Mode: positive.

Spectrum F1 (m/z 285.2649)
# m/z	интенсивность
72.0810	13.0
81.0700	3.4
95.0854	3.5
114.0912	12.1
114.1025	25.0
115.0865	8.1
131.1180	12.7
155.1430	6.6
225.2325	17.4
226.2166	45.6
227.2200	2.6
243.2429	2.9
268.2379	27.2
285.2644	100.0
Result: C15H33N4O+; most likely C15H32N4O as [M+H]+. No structure assigned. Likely class: Fatty Acyls. Elutes at 5.0 min.
Peak assignments: 285.2644 = C15H33N4O+ (precursor) | 268.2379 = C15H30N3O+ (loss of NH3) | 243.2429 = C14H31N2O+ (loss of CH2N2) | 226.2166 = C14H28NO+ (loss of CH5N3) | 225.2325 = C14H29N2+ (loss of CH4N2O) | 155.1430 = C10H19O+ (loss of C5H14N4) | 131.1180 = C6H15N2O+ (loss of C9H18N2) | 115.0865 = C5H11N2O+ (loss of C10H22N2) | 114.1025 = C5H12N3+ (loss of C10H21NO) | 114.0912 = C6H12NO+ (loss of C9H21N3) | 95.0854 = C7H11+ (loss of C8H22N4O) | 81.0700 = C6H9+ | 72.0810 = C4H10N+

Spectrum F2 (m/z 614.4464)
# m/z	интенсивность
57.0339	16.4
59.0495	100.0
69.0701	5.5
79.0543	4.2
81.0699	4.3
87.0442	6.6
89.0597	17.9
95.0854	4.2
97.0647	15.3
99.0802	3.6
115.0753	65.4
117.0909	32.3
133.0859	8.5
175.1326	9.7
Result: C30H64NO11+; most likely C30H60O11 as [M+NH4]+. No structure assigned. Likely class: Organooxygen compounds. Elutes at 5.3 min.
Peak assignments: 175.1326 = C9H19O3+ | 117.0909 = C6H13O2+ | 115.0753 = C6H11O2+ | 97.0647 = C6H9O+ | 95.0854 = C7H11+ | 89.0597 = C4H9O2+ | 87.0442 = C4H7O2+ | 81.0699 = C6H9+ | 79.0543 = C6H7+ | 69.0701 = C5H9+ | 59.0495 = C3H7O+ | 57.0339 = C3H5O+
Structure candidates for C30H60O11 [M+NH4]+, most likely first: CC(O)COC(C)COC(C)COC(C)COC(C)COC(C)COC(C)COC(C)COC(C)COCC1CO1 (in silico), p=0.16 | CC(CO)OCC(C)OCC(C)OCC(C)OCC(C)OCC(C)OCC(C)OCC(C)OCC(C)OCC1CO1 (in silico), p=0.06 | not listed, p=0.78

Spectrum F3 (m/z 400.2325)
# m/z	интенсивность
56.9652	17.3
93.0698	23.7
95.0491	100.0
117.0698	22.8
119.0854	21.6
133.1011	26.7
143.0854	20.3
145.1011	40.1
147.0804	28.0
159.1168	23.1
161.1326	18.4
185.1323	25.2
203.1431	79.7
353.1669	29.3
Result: C20H34NO7+; most likely C20H30O7 as [M+NH4]+. No structure assigned. Elutes at 5.1 min.
Peak assignments: 203.1431 = C14H19O+ (loss of C6H15NO6) | 185.1323 = C14H17+ | 161.1326 = C12H17+ | 159.1168 = C12H15+ | 147.0804 = C10H11O+ | 145.1011 = C11H13+ | 143.0854 = C11H11+ | 119.0854 = C9H11+ | 117.0698 = C9H9+ | 95.0491 = C6H7O+ | 93.0698 = C7H9+

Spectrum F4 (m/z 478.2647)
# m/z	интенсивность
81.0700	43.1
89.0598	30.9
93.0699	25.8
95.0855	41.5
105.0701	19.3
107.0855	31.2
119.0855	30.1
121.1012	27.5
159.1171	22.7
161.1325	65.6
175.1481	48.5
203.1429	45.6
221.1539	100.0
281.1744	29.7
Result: C22H40NO10+; most likely C22H36O10 as [M+NH4]+. No structure assigned. Elutes at 5.0 min.
Peak assignments: 281.1744 = C16H25O4+ (loss of C6H15NO6) | 221.1539 = C14H21O2+ | 203.1429 = C14H19O+ | 175.1481 = C13H19+ | 161.1325 = C12H17+ | 159.1171 = C12H15+ | 121.1012 = C9H13+ | 119.0855 = C9H11+ | 107.0855 = C8H11+ | 105.0701 = C8H9+ | 95.0855 = C7H11+ | 93.0699 = C7H9+ | 89.0598 = C4H9O2+ | 81.0700 = C6H9+

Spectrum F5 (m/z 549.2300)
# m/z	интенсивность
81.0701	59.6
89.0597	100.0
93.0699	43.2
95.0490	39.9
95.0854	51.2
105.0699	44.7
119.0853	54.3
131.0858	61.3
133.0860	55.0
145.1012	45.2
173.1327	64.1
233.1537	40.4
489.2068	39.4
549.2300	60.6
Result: C26H38NaO11+; most likely C26H38O11 as [M+Na]+. No structure assigned. Elutes at 5.1 min.
Peak assignments: 549.2300 = C26H38NaO11+ (precursor) | 489.2068 = C24H34NaO9+ (loss of C2H4O2) | 233.1537 = C15H21O2+ | 173.1327 = C13H17+ | 145.1012 = C11H13+ | 131.0858 = C10H11+ | 119.0853 = C9H11+ | 105.0699 = C8H9+ | 95.0854 = C7H11+ | 95.0490 = C6H7O+ | 93.0699 = C7H9+ | 89.0597 = C4H9O2+ | 81.0701 = C6H9+

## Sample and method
Species: Homo sapiens
Mass spectrometer: Q Exactive
Study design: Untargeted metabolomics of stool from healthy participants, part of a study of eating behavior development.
Method: C18 RP-UHPLC, Q Exactive, positive mode
Extract: ethanol-water (9:1)
Clinical group: healthy
Material: stool
Project: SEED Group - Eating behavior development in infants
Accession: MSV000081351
